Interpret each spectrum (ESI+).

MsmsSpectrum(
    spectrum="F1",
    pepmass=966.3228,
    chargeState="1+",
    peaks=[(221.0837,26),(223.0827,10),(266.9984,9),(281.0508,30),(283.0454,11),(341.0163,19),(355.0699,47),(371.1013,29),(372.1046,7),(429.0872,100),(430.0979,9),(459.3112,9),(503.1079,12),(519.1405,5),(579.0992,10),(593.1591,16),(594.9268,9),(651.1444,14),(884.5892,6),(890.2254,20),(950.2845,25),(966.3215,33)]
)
No annotation. RT 403 s.

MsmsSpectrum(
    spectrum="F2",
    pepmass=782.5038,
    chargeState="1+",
    peaks=[(61.0295,8),(67.0543,25,"C5H7+"),(69.0682,11),(81.0706,23,"C6H9+"),(143.0821,10),(147.1190,8),(159.1161,12,"C12H15+"),(161.1328,8,"C12H17+"),(184.0729,24),(208.0285,12,"C10H9O3P+•"),(223.0608,16,"C11H11O5+"),(313.2754,20),(359.2529,14),(372.1099,7),(433.0873,20),(461.9471,7),(549.0222,15),(597.4882,100),(598.4906,9),(599.4984,10),(695.4783,10,"C42H65NO7+•"),(723.4756,10)]
)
Lipid: PS 36:5 (C42H72NO10P, [M+H]+). RT 329 s.

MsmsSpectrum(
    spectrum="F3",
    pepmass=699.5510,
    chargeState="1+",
    peaks=[(184.0732,100,"C5H15NO4P+"),(223.0661,9),(339.2882,9,"C21H39O3+"),(353.2668,24),(385.2772,4),(401.3029,11),(503.0719,16),(516.4661,22),(640.4370,9)]
)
Level 3: SM 34:3;O2 | C39H75N2O6P | [M+H]+. RT 355 s.

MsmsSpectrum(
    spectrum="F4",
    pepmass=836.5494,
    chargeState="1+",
    peaks=[(109.1001,8,"C8H13+"),(186.9932,25),(209.1338,10),(228.9838,9),(268.9905,13),(341.3025,8,"C21H41O3+"),(347.0043,15),(433.0001,6),(474.9912,7),(486.9718,5),(509.2369,11),(516.0085,8),(598.9843,5),(617.4836,6),(634.3981,5),(651.5341,100),(680.9867,6),(754.5989,4),(755.2228,6),(762.9772,11),(828.9329,9),(828.9633,7)]
)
phosphatidylserine; PS 40:6; C46H78NO10P; [M+H]+. RT 842 s.

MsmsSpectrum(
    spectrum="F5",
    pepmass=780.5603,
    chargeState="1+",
    peaks=[(91.0539,4,"C7H7+"),(104.9908,5),(135.1169,4),(165.0892,7),(184.0738,100,"C5H15NO4P+"),(185.0774,12),(186.1376,3),(313.2710,11),(388.2954,10,"C21H43NO3P+"),(481.3815,3),(482.3908,5),(515.4069,7,"C33H55O4+"),(573.4911,6),(606.5461,5,"C38H72NO4+"),(618.6144,3),(639.5286,6),(780.5511,25,"C44H79NO8P+ (precursor)")]
)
Level 3: PC 36:5 | C44H78NO8P | [M+H]+. Sum composition; the individual chains are not resolved. RT 424 s.

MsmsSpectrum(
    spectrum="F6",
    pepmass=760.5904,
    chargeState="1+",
    peaks=[(111.1148,7),(133.0875,28),(175.1072,16),(184.0732,55,"C5H15NO4P+"),(251.1609,9),(639.3703,3),(760.5845,100,"C42H83NO8P+ (precursor)")]
)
Fragments are those of a phosphatidylcholine. Mass fits PC 34:1, C42H82NO8P, as [M+H]+. RT 691 s.

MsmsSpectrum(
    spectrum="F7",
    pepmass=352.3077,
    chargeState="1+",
    peaks=[(71.0856,4,"C5H11+"),(85.1014,33,"C6H13+"),(89.0589,97),(95.0852,19,"C7H11+"),(107.0686,13),(133.0843,15),(134.0887,9),(137.0942,11),(151.0941,15),(173.0791,6),(177.1124,26),(195.1230,100,"C8H19O5+"),(282.0565,3),(283.0488,9),(335.2752,12)]
)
C18H42NO5+; most likely C18H38O5 as [M+NH4]+. No structure assigned. Likely class: Organooxygen compounds. RT 304 s.
Chance of each structure for C18H38O5 [M+NH4]+: 2-[2-[2-(2-decoxyethoxy)ethoxy]ethoxy]ethanol, CCCCCCCCCCOCCOCCOCCOCCO, p=20%; 2-[2-[2-[2-(8-methylnonoxy)ethoxy]ethoxy]ethoxy]ethanol, CC(C)CCCCCCCOCCOCCOCCOCCO, p=5%; none of these, p=75%

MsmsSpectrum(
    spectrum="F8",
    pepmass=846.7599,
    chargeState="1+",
    peaks=[(221.0878,35),(222.0793,13),(500.4560,6,"C34H60O2+•"),(545.4498,11),(549.4979,6),(552.5110,3),(561.4781,7,"C35H63NO4+•"),(565.3059,5),(572.4789,9,"C37H64O4+•"),(573.4843,5,"C37H65O4+"),(573.5177,9),(574.4994,3),(575.5020,28,"C37H67O4+"),(601.0298,8),(601.5021,7,"C38H67NO4+•"),(829.7372,5),(846.7558,100,"C53H100NO6+ (precursor)")]
)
Composition C53H100NO6+; not identified further. Likely class: Glycerolipids. RT 508 s.

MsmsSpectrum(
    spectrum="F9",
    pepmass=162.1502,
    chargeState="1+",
    peaks=[(60.0800,16,"C3H10N+"),(80.0488,9),(82.0133,6),(102.0904,66,"C5H12NO+ (loss of C3H8O)"),(103.0253,6),(120.1011,17,"C5H14NO2+ (loss of C3H6)"),(121.0274,6),(134.0569,7),(162.1502,100,"C8H20NO2+ (precursor)")]
)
C8H20NO2+; most likely C8H19NO2 as [M+H]+. No structure assigned. RT 49 s.

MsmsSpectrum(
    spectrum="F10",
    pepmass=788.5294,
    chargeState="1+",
    peaks=[(131.0826,7),(184.0739,100,"C5H15NO4P+"),(185.0765,13),(186.0763,6),(192.0028,16),(207.0297,5,"C10H7O5+"),(297.0896,11),(475.0084,13),(657.4134,7),(671.3185,18),(683.0012,6)]
)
The ion is best explained as C45H75NO8P+. RT 326 s.

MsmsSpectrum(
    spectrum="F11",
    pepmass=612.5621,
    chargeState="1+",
    peaks=[(69.0700,2),(71.0858,2),(81.0698,4),(83.0855,2),(85.1009,2),(95.0856,4,"C7H11+"),(97.1012,2),(135.1172,2),(265.2517,3),(313.2745,100,"C19H37O3+"),(314.2770,7),(339.2901,80,"C21H39O3+"),(340.2930,6),(341.3052,2),(577.5200,61,"C37H69O4+ (loss of H2O + NH3)"),(578.5230,11)]
)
diacylglycerol; DG 16:0_18:1; C37H70O5; [M+NH4]+. Double-bond positions are not determined. RT 418 s.

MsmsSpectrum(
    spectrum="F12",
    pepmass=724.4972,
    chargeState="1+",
    peaks=[(77.0393,39,"C6H5+"),(119.0850,11,"C9H11+"),(583.4699,100),(584.4677,21),(689.4120,5)]
)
PE 35:5, C40H70NO8P, [M+H]+; phosphatidylethanolamine by its class-specific fragments. Sum composition; the individual chains are not resolved. RT 357 s.

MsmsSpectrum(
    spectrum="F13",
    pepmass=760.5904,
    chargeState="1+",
    peaks=[(175.0974,23,"C8H15O4+"),(184.0740,43,"C5H15NO4P+"),(222.1146,10),(311.2295,21),(315.1472,7),(326.9712,20),(357.0636,11),(417.3617,8),(425.4008,5,"C27H53O3+"),(512.4135,5),(575.3896,4),(575.4927,10,"C36H65NO4+•"),(587.3528,5),(601.5192,7,"C39H69O4+"),(623.0329,4),(625.4561,4),(645.4791,9),(683.0024,8),(720.4943,6),(760.5823,100,"C42H83NO8P+ (precursor)")]
)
PC 34:1, C42H82NO8P, [M+H]+; phosphatidylcholine by its class-specific fragments. Only the total of carbons and double bonds is known. RT 327 s.

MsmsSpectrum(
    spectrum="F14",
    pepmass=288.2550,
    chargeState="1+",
    peaks=[(70.0650,11,"C4H8N+"),(85.0989,3),(88.0757,28,"C4H10NO+"),(106.0857,100,"C4H12NO2+"),(159.0166,7),(228.1518,9),(270.1035,7),(270.2361,2),(271.1674,11),(288.2556,10,"C16H34NO3+ (precursor)")]
)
[M+H]+ of C16H33NO3: Lauryl diethanolamide, CCCCCCCCCCCC(=O)N(CCO)CCO, or an isomer much like it. Likely class: Fatty Acyls. RT 184 s.
Chance of each structure for C16H33NO3 [M+H]+: Lauryl diethanolamide, CCCCCCCCCCCC(=O)N(CCO)CCO, p=15%; none of these, p=85%

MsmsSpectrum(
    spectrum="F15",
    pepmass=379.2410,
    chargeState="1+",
    peaks=[(71.0846,7,"C5H11+"),(89.0590,23),(105.0360,2),(122.1024,2),(195.1237,3),(232.0752,53),(250.0856,100,"C16H12NO2+ (*OC(=O)C(C#N)=C(c1ccccc1)c1ccccc1)"),(251.0898,11),(363.3080,14)]
)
Octocrylene, CCCCC(CC)COC(=O)C(C#N)=C(c1ccccc1)c1ccccc1; C24H27NO2, [M+NH4]+. No standard was run. Likely class: Benzene and substituted derivatives. RT 219 s.
Chance of each structure for C24H27NO2 [M+NH4]+: Octocrylene, CCCCC(CC)COC(=O)C(C#N)=C(c1ccccc1)c1ccccc1, p=92%; none of these, p=8%

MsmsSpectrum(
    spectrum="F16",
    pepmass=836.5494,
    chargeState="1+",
    peaks=[(87.0437,37,"C4H7O2+"),(91.0537,13,"C7H7+"),(175.1456,10),(184.0735,92),(323.2351,12),(323.2648,15),(351.2482,27),(355.2882,11,"C24H37NO+•"),(544.0994,15),(545.1010,24),(590.1310,28),(651.5330,100),(654.4779,29),(663.3746,30),(776.4407,16),(777.4574,9),(798.4626,26),(802.5368,10),(807.3864,13),(818.5286,5,"C46H77NO9P+ (loss of H2O)"),(836.5383,44,"C46H79NO10P+ (precursor)")]
)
[M+H]+ of PS 40:6, C46H78NO10P (rule-based lipid annotation). RT 299 s.

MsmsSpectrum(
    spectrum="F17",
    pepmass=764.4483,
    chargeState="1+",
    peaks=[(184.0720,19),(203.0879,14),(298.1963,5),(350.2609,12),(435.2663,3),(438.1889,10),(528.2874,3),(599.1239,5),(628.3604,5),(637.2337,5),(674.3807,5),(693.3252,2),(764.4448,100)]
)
No annotation. RT 169 s.

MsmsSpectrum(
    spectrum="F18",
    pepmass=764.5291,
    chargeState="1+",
    peaks=[(71.0737,9),(71.0862,8,"C5H11+"),(86.0953,12,"C5H12N+"),(147.0638,6),(184.0727,100,"C5H15NO4P+"),(185.0767,2),(197.0840,2),(283.0468,4),(415.0309,4),(477.0057,3),(764.5261,15,"C43H75NO8P+ (precursor)")]
)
Composition C43H75NO8P+; not identified further. Likely class: Glycerophospholipids. RT 338 s.

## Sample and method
Acquired on: 6560 Q-TOF LC/MS
Preparation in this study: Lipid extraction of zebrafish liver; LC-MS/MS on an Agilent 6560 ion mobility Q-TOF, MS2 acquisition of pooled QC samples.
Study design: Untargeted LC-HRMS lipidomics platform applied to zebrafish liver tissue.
Run type: pooled QC
Project: Lipidomics of zebrafish liver tissues
Tags: lipidomics
MassIVE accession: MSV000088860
